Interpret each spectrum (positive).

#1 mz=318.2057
strong (>30%): 300.1948 [C19H26NO2+ loss of H2O]
medium (5-30%): 171.1167 [C13H15+ loss of C6H13NO3] 193.1113 214.1648 219.1363 220.1832 227.0763 301.1992 309.0878 318.2030 [C19H28NO3+ precursor]
Annotation: The ion is C19H28NO3+. Retention time: 3.5 min.

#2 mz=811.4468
strong (>30%): 467.3145 [C30H43O4+] 485.3239 [C30H45O5+]
medium (5-30%): 449.3080 469.3306 [C30H45O4+] 470.3361 486.3339 [C30H46O5+•] 487.3470 501.3234 503.3340 [C30H47O6+] 647.3879
Annotation: The ion is C42H67O15+. Retention time: 3.9 min.

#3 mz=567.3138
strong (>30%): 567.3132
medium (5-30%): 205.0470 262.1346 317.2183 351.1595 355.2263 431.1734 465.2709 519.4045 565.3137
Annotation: Not annotated. Retention time: 4.5 min.

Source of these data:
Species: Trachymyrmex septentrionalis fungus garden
MS platform: maXis
Study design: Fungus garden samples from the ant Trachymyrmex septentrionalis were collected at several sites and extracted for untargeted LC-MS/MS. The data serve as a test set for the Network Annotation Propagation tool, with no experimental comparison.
Sample metadata: extract: dichloromethane/methanol; method: C18 reversed phase, ESI, maXis Q-TOF; material: fungus garden
Study: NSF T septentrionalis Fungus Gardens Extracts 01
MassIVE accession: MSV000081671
